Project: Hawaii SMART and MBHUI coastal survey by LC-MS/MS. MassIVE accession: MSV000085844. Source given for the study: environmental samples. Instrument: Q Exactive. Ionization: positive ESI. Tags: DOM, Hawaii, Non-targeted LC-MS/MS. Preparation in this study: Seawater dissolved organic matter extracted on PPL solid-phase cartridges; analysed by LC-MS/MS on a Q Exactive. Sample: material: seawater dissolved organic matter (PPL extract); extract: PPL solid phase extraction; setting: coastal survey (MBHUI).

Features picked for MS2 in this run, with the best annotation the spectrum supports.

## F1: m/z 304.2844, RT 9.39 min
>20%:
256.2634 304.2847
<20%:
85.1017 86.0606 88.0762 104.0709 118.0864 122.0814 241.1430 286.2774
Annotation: Composition C17H38NO3+; not identified further. Confidence 1.00.
Peaks: 88.0762 = C4H10NO+; 118.0864 = C5H12NO2+; 122.0814 = C4H12NO3+; 256.2634 = C16H34NO+; 304.2847 = C17H38NO3+ (precursor)

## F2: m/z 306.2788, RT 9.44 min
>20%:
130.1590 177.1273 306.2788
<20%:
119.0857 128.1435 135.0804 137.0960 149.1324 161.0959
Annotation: Likely formula C20H35NO ([M+H]+, ion C20H36NO+). Confidence 0.78.
Peaks: 130.1590 = C8H20N+; 137.0960 = C9H13O+; 177.1273 = C12H17O+; 306.2788 = C20H36NO+ (precursor)
Candidates for C20H35NO [M+H]+, with the chance of each: 2-tert-butyl-6-[(dibutylamino)methyl]-4-methylphenol, CCCCN(CCCC)Cc1cc(C)cc(C(C)(C)C)c1O 34%; 2-tert-butyl-4-[(dibutylamino)methyl]-6-methylphenol, CCCCN(CCCC)Cc1cc(C)c(O)c(C(C)(C)C)c1 4%; none of these 62%

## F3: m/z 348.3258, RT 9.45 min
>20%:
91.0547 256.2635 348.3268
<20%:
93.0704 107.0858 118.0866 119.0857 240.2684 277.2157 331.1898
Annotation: Composition C23H42NO+; not identified further. Confidence 1.00.
Peaks: 91.0547 = C7H7+; 93.0704 = C7H9+; 107.0858 = C8H11+; 119.0857 = C9H11+; 240.2684 = C16H34N+; 256.2635 = C16H34NO+; 348.3268 = C23H42NO+ (precursor)

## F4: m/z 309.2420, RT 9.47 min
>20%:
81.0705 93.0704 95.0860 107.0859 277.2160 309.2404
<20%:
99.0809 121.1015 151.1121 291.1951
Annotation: Not annotated.

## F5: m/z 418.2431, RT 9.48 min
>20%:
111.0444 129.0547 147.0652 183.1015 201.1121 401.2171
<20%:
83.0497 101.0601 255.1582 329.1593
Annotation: Composition C20H36NO8+; not identified further. Confidence 1.00.
Peaks: 83.0497 = C5H7O+; 101.0601 = C5H9O2+; 111.0444 = C6H7O2+; 129.0547 = C6H9O3+; 147.0652 = C6H11O4+; 183.1015 = C10H15O3+; 201.1121 = C10H17O4+; 329.1593 = C16H25O7+; 401.2171 = C20H33O8+

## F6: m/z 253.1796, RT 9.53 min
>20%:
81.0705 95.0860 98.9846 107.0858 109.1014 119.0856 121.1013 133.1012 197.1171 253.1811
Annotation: Composition C15H25O3+; not identified further. Confidence 1.00.
Peaks: 81.0705 = C6H9+; 95.0860 = C7H11+; 107.0858 = C8H11+; 109.1014 = C8H13+; 119.0856 = C9H11+; 133.1012 = C10H13+; 197.1171 = C11H17O3+; 253.1811 = C15H25O3+ (precursor)

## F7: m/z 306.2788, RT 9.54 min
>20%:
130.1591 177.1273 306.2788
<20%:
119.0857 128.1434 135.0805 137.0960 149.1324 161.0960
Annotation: Likely formula C20H35NO ([M+H]+, ion C20H36NO+). Confidence 0.78.
Peaks: 130.1591 = C8H20N+; 137.0960 = C9H13O+; 177.1273 = C12H17O+; 306.2788 = C20H36NO+ (precursor)
Candidates for C20H35NO [M+H]+, with the chance of each: 2-tert-butyl-6-[(dibutylamino)methyl]-4-methylphenol, CCCCN(CCCC)Cc1cc(C)cc(C(C)(C)C)c1O 34%; 2-tert-butyl-4-[(dibutylamino)methyl]-6-methylphenol, CCCCN(CCCC)Cc1cc(C)c(O)c(C(C)(C)C)c1 4%; none of these 62%

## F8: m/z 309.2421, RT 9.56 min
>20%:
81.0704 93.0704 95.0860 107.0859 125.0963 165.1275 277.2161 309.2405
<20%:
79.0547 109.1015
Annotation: Unassigned.

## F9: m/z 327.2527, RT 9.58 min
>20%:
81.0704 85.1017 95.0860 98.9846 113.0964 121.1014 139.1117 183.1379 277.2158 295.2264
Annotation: Likely formula C19H34O4 ([M+H]+, ion C19H35O4+). Confidence 0.95.
Peaks: 81.0704 = C6H9+; 85.1017 = C6H13+; 95.0860 = C7H11+; 113.0964 = C7H13O+; 139.1117 = C9H15O+; 183.1379 = C11H19O2+; 277.2158 = C18H29O2+; 295.2264 = C18H31O3+

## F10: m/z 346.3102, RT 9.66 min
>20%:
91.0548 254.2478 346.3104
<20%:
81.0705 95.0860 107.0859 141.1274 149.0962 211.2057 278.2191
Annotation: Likely formula C23H40NO ([M]+, ion C23H40NO+). Confidence 0.85.
Peaks: 81.0705 = C6H9+; 91.0548 = C7H7+; 95.0860 = C7H11+; 107.0859 = C8H11+; 141.1274 = C9H17O+; 149.0962 = C10H13O+; 211.2057 = C14H27O+; 254.2478 = C16H32NO+; 346.3104 = C23H40NO+ (precursor)
Candidates for C23H40NO [M]+, with the chance of each: CC(=O)CCCCCCCCCCCC[N+](C)(C)Cc1ccccc1 6%; CCCCCCCCCCCC(=O)CC[N+](C)(C)Cc1ccccc1 (in silico) 4%; CCCCCCCCC(=O)CCCCC[N+](C)(C)Cc1ccccc1 (in silico) 3%; none of these 87%

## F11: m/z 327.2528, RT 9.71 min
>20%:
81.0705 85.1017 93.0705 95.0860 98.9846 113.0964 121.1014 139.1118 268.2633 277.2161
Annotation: Likely formula C19H34O4 ([M+H]+, ion C19H35O4+). Likely class: Fatty Acyls. Confidence 0.94.
Peaks: 81.0705 = C6H9+; 85.1017 = C6H13+; 93.0705 = C7H9+; 95.0860 = C7H11+; 113.0964 = C7H13O+; 139.1118 = C9H15O+; 277.2161 = C18H29O2+

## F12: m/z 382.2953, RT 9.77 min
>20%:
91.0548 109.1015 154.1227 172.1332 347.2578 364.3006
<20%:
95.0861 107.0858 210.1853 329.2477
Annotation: Composition C22H40NO4+; not identified further. Confidence 1.00.
Peaks: 91.0548 = C7H7+; 95.0861 = C7H11+; 107.0858 = C8H11+; 109.1015 = C8H13+; 154.1227 = C9H16NO+; 172.1332 = C9H18NO2+; 210.1853 = C13H24NO+; 329.2477 = C22H33O2+; 347.2578 = C22H35O3+

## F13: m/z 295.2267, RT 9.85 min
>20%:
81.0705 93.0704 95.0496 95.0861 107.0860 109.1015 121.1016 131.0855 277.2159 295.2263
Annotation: Composition C18H31O3+; not identified further. Confidence 1.00.
Peaks: 81.0705 = C6H9+; 93.0704 = C7H9+; 95.0496 = C6H7O+; 95.0861 = C7H11+; 107.0860 = C8H11+; 109.1015 = C8H13+; 131.0855 = C10H11+; 277.2159 = C18H29O2+; 295.2263 = C18H31O3+ (precursor)

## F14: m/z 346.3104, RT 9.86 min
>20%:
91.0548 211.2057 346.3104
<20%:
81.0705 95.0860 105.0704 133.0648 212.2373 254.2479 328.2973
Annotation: Composition C23H40NO+; not identified further. Likely class: Benzene and substituted derivatives. Confidence 0.97.
Peaks: 81.0705 = C6H9+; 91.0548 = C7H7+; 95.0860 = C7H11+; 105.0704 = C8H9+; 133.0648 = C9H9O+; 211.2057 = C14H27O+; 212.2373 = C14H30N+; 254.2479 = C16H32NO+; 346.3104 = C23H40NO+ (precursor)
Candidates for C23H40NO [M]+, with the chance of each: CCCCCCCCCC(=O)CCCC[N+](C)(C)Cc1ccccc1 (in silico) 12%; none of these 88%

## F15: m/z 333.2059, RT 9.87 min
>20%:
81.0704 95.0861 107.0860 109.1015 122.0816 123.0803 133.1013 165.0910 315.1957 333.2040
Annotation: No annotation.

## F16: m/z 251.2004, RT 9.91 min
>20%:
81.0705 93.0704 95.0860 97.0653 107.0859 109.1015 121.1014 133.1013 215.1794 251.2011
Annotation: Composition C16H27O2+; not identified further. Confidence 1.00.
Peaks: 81.0705 = C6H9+; 93.0704 = C7H9+; 95.0860 = C7H11+; 97.0653 = C6H9O+; 107.0859 = C8H11+; 109.1015 = C8H13+; 133.1013 = C10H13+; 215.1794 = C16H23+; 251.2011 = C16H27O2+ (precursor)

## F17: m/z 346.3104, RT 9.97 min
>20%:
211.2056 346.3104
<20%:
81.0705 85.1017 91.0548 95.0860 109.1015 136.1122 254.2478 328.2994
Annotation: Likely formula C23H40NO ([M]+, ion C23H40NO+). Confidence 0.97.
Peaks: 81.0705 = C6H9+; 91.0548 = C7H7+; 95.0860 = C7H11+; 109.1015 = C8H13+; 136.1122 = C9H14N+; 211.2056 = C14H27O+; 346.3104 = C23H40NO+ (precursor)
Candidates for C23H40NO [M]+, with the chance of each: CCCCCCCCCCC(=O)CCC[N+](C)(C)Cc1ccccc1 (in silico) 17%; none of these 83%

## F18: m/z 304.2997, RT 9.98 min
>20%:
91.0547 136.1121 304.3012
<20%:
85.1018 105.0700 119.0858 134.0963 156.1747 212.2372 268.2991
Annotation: Composition C21H38N+; not identified further. Confidence 1.00.
Peaks: 91.0547 = C7H7+; 136.1121 = C9H14N+; 212.2372 = C14H30N+; 304.3012 = C21H38N+ (precursor)

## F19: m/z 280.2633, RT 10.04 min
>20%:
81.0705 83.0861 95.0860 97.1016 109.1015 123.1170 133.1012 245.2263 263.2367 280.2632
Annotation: Composition C18H34NO+; not identified further. Likely class: Fatty Acyls. Confidence 0.99.
Peaks: 81.0705 = C6H9+; 83.0861 = C6H11+; 95.0860 = C7H11+; 97.1016 = C7H13+; 109.1015 = C8H13+; 123.1170 = C9H15+; 133.1012 = C10H13+; 245.2263 = C18H29+; 263.2367 = C18H31O+; 280.2632 = C18H34NO+ (precursor)

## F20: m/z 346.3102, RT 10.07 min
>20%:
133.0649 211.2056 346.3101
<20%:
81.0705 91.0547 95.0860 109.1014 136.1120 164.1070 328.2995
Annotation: Likely formula C23H39NO ([M+H]+, ion C23H40NO+). Confidence 0.85.
Peaks: 81.0705 = C6H9+; 91.0547 = C7H7+; 95.0860 = C7H11+; 109.1014 = C8H13+; 133.0649 = C9H9O+; 136.1120 = C9H14N+; 164.1070 = C10H14NO+; 211.2056 = C14H27O+; 328.2995 = C23H38N+; 346.3101 = C23H40NO+ (precursor)

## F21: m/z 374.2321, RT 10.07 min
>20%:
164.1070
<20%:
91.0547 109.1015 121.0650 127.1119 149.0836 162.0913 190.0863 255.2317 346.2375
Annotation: Tentative composition C22H32NO4+. Confidence 0.53.
Peaks: 164.1070 = C10H14NO+; 190.0863 = C11H12NO2+; 346.2375 = C21H32NO3+

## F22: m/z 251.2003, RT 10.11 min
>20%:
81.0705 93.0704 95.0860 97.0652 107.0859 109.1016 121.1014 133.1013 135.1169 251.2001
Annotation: Composition C16H27O2+; not identified further. Confidence 1.00.
Peaks: 81.0705 = C6H9+; 93.0704 = C7H9+; 95.0860 = C7H11+; 97.0652 = C6H9O+; 107.0859 = C8H11+; 109.1016 = C8H13+; 133.1013 = C10H13+; 135.1169 = C10H15+; 251.2001 = C16H27O2+ (precursor)

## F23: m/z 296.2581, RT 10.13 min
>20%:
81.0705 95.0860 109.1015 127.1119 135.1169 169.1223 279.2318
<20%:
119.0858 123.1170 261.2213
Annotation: Composition C18H34NO2+; not identified further. Confidence 1.00.
Peaks: 81.0705 = C6H9+; 95.0860 = C7H11+; 109.1015 = C8H13+; 119.0858 = C9H11+; 123.1170 = C9H15+; 127.1119 = C8H15O+; 135.1169 = C10H15+; 169.1223 = C10H17O2+; 261.2213 = C18H29O+; 279.2318 = C18H31O2+

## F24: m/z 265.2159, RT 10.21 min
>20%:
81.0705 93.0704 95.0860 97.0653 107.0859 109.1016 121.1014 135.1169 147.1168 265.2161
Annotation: Composition C17H29O2+; not identified further. Confidence 0.99.
Peaks: 81.0705 = C6H9+; 93.0704 = C7H9+; 95.0860 = C7H11+; 97.0653 = C6H9O+; 107.0859 = C8H11+; 109.1016 = C8H13+; 135.1169 = C10H15+; 147.1168 = C11H15+; 265.2161 = C17H29O2+ (precursor)

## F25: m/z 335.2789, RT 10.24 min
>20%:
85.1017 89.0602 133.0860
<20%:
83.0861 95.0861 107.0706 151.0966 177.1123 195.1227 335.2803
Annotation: Composition C18H39O5+; not identified further. Confidence 1.00.
Peaks: 85.1017 = C6H13+; 107.0706 = C4H11O3+; 151.0966 = C6H15O4+; 195.1227 = C8H19O5+; 335.2803 = C18H39O5+ (precursor)

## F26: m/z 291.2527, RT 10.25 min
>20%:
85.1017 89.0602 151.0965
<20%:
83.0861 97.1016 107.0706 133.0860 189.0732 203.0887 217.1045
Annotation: Composition C16H35O4+; not identified further. Confidence 1.00.
Peaks: 85.1017 = C6H13+; 107.0706 = C4H11O3+; 151.0965 = C6H15O4+

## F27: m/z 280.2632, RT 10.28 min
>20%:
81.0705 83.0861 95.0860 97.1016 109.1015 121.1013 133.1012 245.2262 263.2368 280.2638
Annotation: Composition C18H34NO+; not identified further. Likely class: Fatty Acyls. Confidence 0.99.
Peaks: 81.0705 = C6H9+; 83.0861 = C6H11+; 95.0860 = C7H11+; 97.1016 = C7H13+; 109.1015 = C8H13+; 133.1012 = C10H13+; 245.2262 = C18H29+; 263.2368 = C18H31O+; 280.2638 = C18H34NO+ (precursor)

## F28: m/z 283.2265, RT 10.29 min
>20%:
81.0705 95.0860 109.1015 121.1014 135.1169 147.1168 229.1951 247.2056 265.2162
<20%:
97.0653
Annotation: Level 3: related to FA 18:2;O, with -CH2 (-14.0157 Da). That gives C17H30O3 ([M+H]+). Probably one CH2 fewer (demethylated form or lower homolog); the site is not known. The formula is firmer than the structure.
Peaks: 81.0705 = C6H9+; 95.0860 = C7H11+; 97.0653 = C6H9O+; 109.1015 = C8H13+; 135.1169 = C10H15+; 147.1168 = C11H15+; 229.1951 = C17H25+; 247.2056 = C17H27O+; 265.2162 = C17H29O2+

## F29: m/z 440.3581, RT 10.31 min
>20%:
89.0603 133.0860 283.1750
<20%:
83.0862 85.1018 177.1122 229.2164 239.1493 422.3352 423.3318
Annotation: Likely formula C22H46O7 ([M+NH4]+, ion C22H50NO7+). Confidence 0.99.
Peaks: 85.1018 = C6H13+; 89.0603 = C4H9O2+; 133.0860 = C6H13O3+; 177.1122 = C8H17O4+; 229.2164 = C14H29O2+; 283.1750 = C12H27O7+; 423.3318 = C22H47O7+
Candidates for C22H46O7 [M+NH4]+, with the chance of each: CCCCCCCCCCOCCOCCOCCOCCOCCOCCO 45%; CC(C)CCCCCCCOCCOCCOCCOCCOCCOCCO 6%; none of these 49%

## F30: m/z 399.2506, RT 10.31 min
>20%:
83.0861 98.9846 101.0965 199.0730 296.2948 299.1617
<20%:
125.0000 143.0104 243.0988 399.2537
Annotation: Best structure, with high confidence: Tri(butoxyethyl)phosphate, CCCCOCCOP(=O)(OCCOCCCC)OCCOCCCC (C18H39O7P, [M+H]+). Likely class: Organic phosphoric acids and derivatives. Confidence 0.91.
Peaks: 83.0861 = C6H11+; 98.9846 = H4O4P+; 101.0965 = C6H13O+; 125.0000 = C2H6O4P+; 143.0104 = C2H8O5P+; 199.0730 = C6H16O5P+; 299.1617 = C12H28O6P+; 399.2537 = C18H40O7P+ (precursor)
Candidates for C18H39O7P [M+H]+, with the chance of each: Tri(butoxyethyl)phosphate, CCCCOCCOP(=O)(OCCOCCCC)OCCOCCCC 91%; none of these 9%
